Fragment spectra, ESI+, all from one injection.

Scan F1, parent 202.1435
81.0705/21 C6H9+|83.0497/13 C5H7O+|86.0606/99 C4H8NO+|87.0446/41 C4H7O2+|95.0496/11 C6H7O+|95.0861/9 C7H11+|97.0653/18 C6H9O+|98.0606/20 C5H8NO+|99.0445/77 C5H7O2+|99.0809/11 C6H11O+|101.0601/30 C5H9O2+|104.0710/19 C4H10NO2+|109.0652/30 C7H9O+|111.0444/39 C6H7O2+|116.1072/15 C6H14NO+|121.0648/8 C8H9O+|123.0806/12|123.1170/15 C9H15+|125.0599/13 C7H9O2+|127.0755/14 C7H11O2+|129.0547/27 C6H9O3+|138.0915/8 C8H12NO+|139.0754/17 C8H11O2+|141.0910/33 C8H13O2+|147.0653/9|155.1066/9 C9H15O2+|166.0858/15|167.0704/14|169.0859/26|184.0969/35|184.1331/100 C10H18NO2+|185.0809/10|185.1365/14|187.0325/81|187.0961/11|202.1438/30 C10H20NO3+ (precursor)
ID: C10H20NO3+; most likely C10H19NO3 as [M+H]+. No structure assigned. Estimated probability 0.95. RT = 0.9 min

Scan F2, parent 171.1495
81.0710/2|83.0503/4|83.0861/17 C6H11+|85.0295/1|85.0661/1|87.0565/2|89.0715/68 C3H9N2O+|93.0714/4|95.0503/2|95.0869/4|97.0662/4|97.1018/7 C7H13+|101.0244/2|107.0871/5|109.1022/2|111.0443/9|111.0819/4|115.0515/1|125.0976/5|127.0401/1|135.1187/2|139.0390/16|153.0926/1|171.1492/100 C9H19N2O+ (precursor)
ID: C9H19N2O+; most likely C9H18N2O as [M+H]+. No structure assigned. Estimated probability 0.90. RT = 0.0 min.
Candidates for C9H18N2O [M+H]+, with the chance of each: 3-Cyclohexyl-1,1-dimethylurea, CN(C)C(=O)NC1CCCCC1: 0.25 | 1-Cyclohexyl-3-ethylurea, CCNC(=O)NC1CCCCC1: 0.05 | something else: 0.70

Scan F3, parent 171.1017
79.0549/19 C6H7+|81.0705/39 C6H9+|83.0498/31 C5H7O+|83.0861/14 C6H11+|85.0653/15 C5H9O+|89.0715/31|93.0704/29 C7H9+|95.0497/79 C6H7O+|95.0861/13 C7H11+|97.0653/33 C6H9O+|99.0445/15 C5H7O2+|99.0809/42 C6H11O+|100.0761/21|107.0495/10 C7H7O+|107.0859/14 C8H11+|109.0652/47 C7H9O+|111.0444/63 C6H7O2+|111.0808/94 C7H11O+|112.0771/13|113.0600/22 C6H9O2+|124.0761/10|125.0600/65 C7H9O2+|125.0962/14 C8H13O+|127.0755/29 C7H11O2+|130.9680/10|135.0805/14 C9H11O+|137.0306/19|139.0390/90|148.9771/27|149.9407/11|153.0551/12|153.0910/100 C9H13O2+|154.1226/18|155.0703/11 C8H11O3+|155.1066/14|171.1034/11 C9H15O3+ (precursor)
ID: C9H15O3+; most likely C9H14O3 as [M+H]+. No structure assigned. Estimated probability 0.98. RT = 0.7 min.
Candidates for C9H14O3 [M+H]+, with the chance of each: 4-hydroxybut-2-enyl 2-methylbut-2-enoate, CC=C(C)C(=O)OCC=CCO: 0.11 | something else: 0.89

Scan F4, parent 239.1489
89.0603/100 C4H9O2+|90.0634/5|107.0706/3|133.0860/45 C6H13O3+|134.0889/4|151.0964/3|177.1124/4 C8H17O4+|195.1227/3|239.1484/9 C10H23O6+ (precursor)
ID: Ion formula C10H23O6+; adduct and structure open. Likely class: Organooxygen compounds. Possibly formed in the source. Estimated probability 1.00. RT = 1.0 min

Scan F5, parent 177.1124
79.0555/2|81.0705/9 C6H9+|91.0547/15 C7H7+|93.0713/4|95.0505/4|95.0859/9 C7H11+|97.0653/100 C6H9O+|98.0685/7|105.0713/4|107.0506/2|107.0869/4|109.0657/4 C7H9O+|113.0609/3|113.0969/2|119.0494/37|121.0663/4|123.0806/12|128.9510/9|131.0869/3|133.0663/4|133.1013/5|135.0820/4|135.9469/4|136.0758/7|137.0613/4|137.0976/3|141.0562/3|141.0910/77 C8H13O2+|142.0944/7|146.9615/7|147.0459/8|151.0756/5|153.9576/3|160.0761/4|161.0621/4|172.9544/3
ID: C8H17O4+; most likely C8H16O4 as [M+H]+. No structure assigned. Estimated probability 0.96. RT = 0.9 min.
Candidates for C8H16O4 [M+H]+, with the chance of each: CC(O)C1(O)CCC(O)OC1C (in silico): 0.18 | 2,3-Dihydropyrenophorolic acid, CC(O)CCC(O)CCC(=O)O: 0.04 | something else: 0.78

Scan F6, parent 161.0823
78.0343/2|79.0297/10 C4H3N2+|80.0502/2|81.0453/2|92.0500/7 C6H6N+|93.0452/49 C5H5N2+|94.0406/3|94.0476/2|94.0532/2|95.0608/17 C5H7N2+|96.0449/18|105.0340/5|105.0451/3|107.0608/5 C6H7N2+|108.0561/6 C5H6N3+|110.0602/3|111.0557/8|119.0606/19 C7H7N2+|120.0559/74 C6H6N3+|121.0644/21 C6H7N3+•|122.0670/2|134.0714/15 C7H8N3+|136.0504/3|137.0584/2|144.0552/2|161.0822/100 C8H9N4+ (precursor)
ID: Ion formula C8H9N4+; adduct and structure open. Estimated probability 0.97. RT = 0.1 min

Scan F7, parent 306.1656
84.0450/14 C4H6NO+|85.0296/6|86.0970/59 C5H12N+|87.1010/2|97.0660/2|99.0454/5|101.0724/5|102.0554/39 C4H8NO2+|109.0661/4|123.0455/2|127.0392/14 C6H7O3+|129.0660/37 C5H9N2O2+|132.1021/56 C6H14NO2+|135.0815/4|136.0636/5|147.0764/100 C5H11N2O3+|148.0809/5|155.0338/10 C7H7O4+|155.1189/3|157.0629/6|160.0633/2|163.0401/4 C9H7O3+|173.1290/13 C8H17N2O2+|175.0714/94 C6H11N2O4+|176.0768/6|183.1135/9 C9H15N2O2+|191.0600/2|201.1258/7|207.0343/2|219.1339/37 C9H19N2O4+|220.1405/5|229.1216/6|239.0919/2|270.1483/4|288.1553/11 C12H22N3O5+|306.1646/20 C12H24N3O6+ (precursor)
ID: C12H24N3O6+; most likely C12H23N3O6 as [M+H]+. No structure assigned. Likely class: Polypeptides. Estimated probability 0.97. RT = 0.7 min.
Candidates for C12H23N3O6 [M+H]+, with the chance of each: Ser-Ser-Leu, CC(C)CC(NC(=O)C(CO)NC(=O)C(N)CO)C(=O)O: 0.49 | Ser-Ser-Ile, CCC(C)C(NC(=O)C(CO)NC(=O)C(N)CO)C(=O)O: 0.10 | something else: 0.41

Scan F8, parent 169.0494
79.0548/17 C6H7+|81.0342/18 C5H5O+|81.0705/41 C6H9+|83.0498/88 C5H7O+|85.0290/49 C4H5O2+|93.0705/10|94.0657/17|95.0497/66 C6H7O+|95.0860/18|97.0653/20 C6H9O+|99.0446/9 C5H7O2+|105.0703/9|107.0494/7 C7H7O+|107.0860/8|109.0288/20 C6H5O2+|109.0652/49|111.0445/38 C6H7O2+|111.0808/30|113.0599/6 C6H9O2+|123.0443/28 C7H7O2+|123.0807/27|124.0760/23|125.0599/55 C7H9O2+|125.0962/6|127.0393/15 C6H7O3+|127.0756/10|139.0390/26 C7H7O3+|141.0546/18 C7H9O3+|141.0910/24|151.0391/93 C8H7O3+|151.0753/14|152.0428/9|153.0547/9|153.0909/31|154.1227/23|169.0496/100 C8H9O4+ (precursor)
ID: Ion formula C8H9O4+; adduct and structure open. Estimated probability 1.00. RT = 0.7 min

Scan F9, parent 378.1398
85.0290/11 C4H5O2+|95.0498/8 C6H7O+|97.0289/3|123.0443/16 C7H7O2+|125.0977/2|127.0391/4|140.0468/51 C7H8O3+•|141.0501/4|145.0497/4 C6H9O4+|147.0441/9 C9H7O2+|155.0703/70 C8H11O3+|156.0735/7|167.0363/2|169.0263/5|173.0813/3|180.0866/5 C6H14NO5+|181.0492/10 C9H9O4+|199.0602/100 C9H11O5+|200.0634/13|233.0265/19|261.1352/2
ID: [M+NH4]+ of C15H20O10: Glucosyringic acid, COc1cc(C(=O)O)cc(OC)c1OC1OC(CO)C(O)C(O)C1O, or an isomer much like it. Likely class: Tannins. Estimated probability 0.94. RT = 1.0 min.
Candidates for C15H20O10 [M+NH4]+, with the chance of each: Glucosyringic acid, COc1cc(C(=O)O)cc(OC)c1OC1OC(CO)C(O)C(O)C1O: 0.40 | Benzoic acid + 1O, 2MeO, O-Hex, COc1cc(C(=O)OC2OC(CO)C(O)C(O)C2O)cc(OC)c1O: 0.12 | something else: 0.48

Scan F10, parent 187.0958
79.0549/6 C6H7+|81.0705/60 C6H9+|82.0660/4|82.0737/5|83.0862/8 C6H11+|85.0654/6 C5H9O+|88.0222/4|95.0861/18 C7H11+|97.0653/9 C6H9O+|98.0969/11|99.0446/4 C5H7O2+|99.0809/49 C6H11O+|100.0844/4|105.0703/4|107.0859/4 C8H11+|109.0652/37 C7H9O+|110.0686/4|111.0445/8 C6H7O2+|113.0966/3|115.0393/5 C5H7O3+|118.0467/6|123.0807/30|124.0841/3|126.0916/39|127.0755/41 C7H11O2+|128.0708/5|128.0793/3|129.0548/3|141.0910/100 C8H13O2+|142.0945/10|144.1019/5|151.0754/15 C9H11O2+|169.0859/29 C9H13O3+|170.0899/4|170.1175/4|187.0964/5 C9H15O4+ (precursor)
ID: C9H15O4+; most likely C9H14O4 as [M+H]+. No structure assigned. Estimated probability 0.94. RT = 0.9 min

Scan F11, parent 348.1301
85.0290/2|86.0971/4 C5H12N+|97.0290/1|99.0445/2|104.1074/2|118.0863/3 C5H12NO2+|120.0810/1|123.0446/2|148.0609/1|167.0703/1|173.1283/4|176.0819/11 C9H10N3O+|186.0664/1|188.0819/11 C10H10N3O+|189.0071/1|201.1238/2|203.0926/13|204.0960/1|214.0612/12 C11H8N3O2+|215.0642/2|216.0883/63 C10H10N5O+|217.0916/9|230.0005/3|231.0867/4|248.0085/2|259.0826/10 C12H11N4O3+|260.0546/2|260.0858/2|277.0929/7 C12H13N4O4+|278.0957/1|303.1087/48 C14H15N4O4+|304.1112/9|348.1301/100 C15H18N5O5+ (precursor)
ID: [M+H]+ of C15H17N5O5: Kinetin Riboside, OCC1OC(n2cnc3c(NCc4ccco4)ncnc32)C(O)C1O, or an isomer much like it. Estimated probability 0.92. RT = 0.5 min.
Candidates for C15H17N5O5 [M+H]+, with the chance of each: Kinetin Riboside, OCC1OC(n2cnc3c(NCc4ccco4)ncnc32)C(O)C1O: 0.48 | CC#Cc1nc(N)c2c(C(N)=O)cn(C3OC(CO)C(O)C3O)c2n1: 0.06 | something else: 0.46

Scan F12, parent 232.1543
81.0711/4|83.0502/4|85.0296/7|86.0971/100 C5H12N+|87.1011/11|90.9488/4|93.0712/7|95.0498/21 C6H7O+|95.0866/4 C7H11+|97.0661/10|99.0447/26 C5H7O2+|109.0665/10|111.0820/8|113.0613/10|125.0970/4 C8H13O+|127.0768/10|132.1035/7|137.0613/12|139.0772/10|141.0924/8|151.0775/8|153.0927/11|155.0722/11|163.0772/9|169.0875/4|174.1149/4|179.0718/7|181.0861/20|197.0807/16|199.0967/20|214.1467/10|215.0032/8|215.0390/4|215.0939/8|229.0046/7|232.1574/9 C11H22NO4+ (precursor)
ID: Ion formula C11H22NO4+; adduct and structure open. Estimated probability 0.93. RT = 0.9 min

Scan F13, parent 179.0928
95.0609/24 C5H7N2+|110.0717/2|119.0494/3|120.0560/4|137.0822/100 C6H9N4+|138.0862/7|147.0442/5|161.0821/3|179.0927/15 C8H11N4O+ (precursor)
ID: Ion formula C8H11N4O+; adduct and structure open. Estimated probability 1.00. RT = 0.0 min

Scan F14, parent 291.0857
84.0454/3|86.0978/4|95.0498/6 C6H7O+|99.0453/4|109.0656/3|123.0444/55 C7H7O2+|124.0491/4|131.0831/9|132.1036/4|139.0391/100 C7H7O3+|140.0427/8|145.0317/9|147.0442/18 C9H7O2+|151.0403/4|152.0840/4|159.0784/4|161.0597/6 C10H9O2+|165.0547/15 C9H9O3+|179.0723/4|198.0872/6|205.9928/4|207.0648/10 C11H11O4+|215.0590/3|267.9937/4|291.0868/9 C15H15O6+ (precursor)
ID: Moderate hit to epicatechin, Oc1cc(O)c2c(c1)OC(c1ccc(O)c(O)c1)C(O)C2; C15H14O6 as [M+H]+. The formula is firmer than the structure. The isomer 3`,4,4`,5,7-Pentahydroxyflavan (Oc1cc(O)c2c(c1)OC(c1ccc(O)c(O)c1)CC2O) fits about as well. RT = 0.9 min

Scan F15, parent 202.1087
95.0864/2|114.0558/2|120.0567/3|143.0877/2|161.0822/100 C8H9N4+|162.0878/9|179.0928/34|202.1116/11
ID: Ion formula C10H12N5+; adduct and structure open. Estimated probability 0.99. RT = 0.1 min

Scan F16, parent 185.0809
79.0555/2|81.0713/9|83.0861/18 C6H11+|85.0658/3|88.0221/19|93.0710/4|95.0505/3|95.0868/8|97.0660/6|97.1025/10|99.0815/2|107.0867/6|109.0658/3|109.1022/3|111.0452/3|111.0814/3|121.0662/2|121.1027/3|125.0599/42 C7H9O2+|125.0971/2|126.0641/2|127.0400/3|139.0401/4|139.0765/3|139.1130/3|153.0200/3|153.0546/100 C8H9O3+|154.0624/25 C8H10O3+•|155.0354/7|157.0394/2|157.0497/11 C7H9O4+|169.0508/5|170.0573/50 C8H10O4+•|171.0623/4|185.0811/38 C9H13O4+ (precursor)
ID: C9H13O4+; most likely C9H12O4 as [M+H]+. No structure assigned. Likely class: Phenols. Estimated probability 0.99. RT = 0.1 min

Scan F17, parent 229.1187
81.0704/2|84.0450/63 C4H6NO+|85.0483/3|86.0970/6 C5H12N+|97.0652/5|111.0808/2|113.0601/2|114.0917/11|115.0950/10|116.0709/12 C5H10NO2+|118.0865/58 C5H12NO2+|119.0903/3|133.1013/2|138.0914/8 C8H12NO+|151.0753/2|155.1178/7 C8H15N2O+|167.0701/2|169.0861/2|183.1129/100 C9H15N2O2+|184.1164/11|211.1092/3|229.1194/14 C10H17N2O4+ (precursor)
ID: [M+H]+ of C10H16N2O4. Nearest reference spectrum Pyroglutamylvaline, CC(C)C(NC(=O)C1CCC(=O)N1)C(=O)O; the fit is partial, so an isomer is as likely. Class: Organic acids and derivatives > Carboxylic acids and derivatives. RT = 1.1 min

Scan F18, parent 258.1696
81.0704/8 C6H9+|83.0505/4|84.0814/43 C5H10N+|85.0661/3|86.0979/3|93.0714/3|95.0496/5 C6H7O+|95.0869/4|97.0296/2|97.0662/4|99.0455/4|101.0611/3|107.0870/4|109.0651/5 C7H9O+|111.0452/2|111.0819/4|113.0613/4|117.0561/3|121.0663/3|123.0820/3|123.1172/27 C9H15+|124.1218/3|125.0613/3|125.0962/5 C8H13O+|130.0864/33 C6H12NO2+|140.0703/3 C7H10NO2+|140.1437/5 C9H18N+|143.0722/2|143.1069/7 C8H15O2+|167.0712/2|171.0875/3|196.1696/17 C12H22NO+|203.0251/3|217.0766/2|242.1750/5|258.1698/100 C13H24NO4+ (precursor)
ID: Best ion formula, uncertain: C13H24NO4+. Estimated probability 0.59. RT = 0.9 min

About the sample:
Source: Homo sapiens
Mass spectrometer: Q Exactive
Preparation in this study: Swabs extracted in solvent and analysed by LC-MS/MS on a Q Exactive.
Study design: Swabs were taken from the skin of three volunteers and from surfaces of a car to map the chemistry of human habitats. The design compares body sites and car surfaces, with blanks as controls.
This injection: material: skin swab; area: right
Data set: MS Group 3 through 3
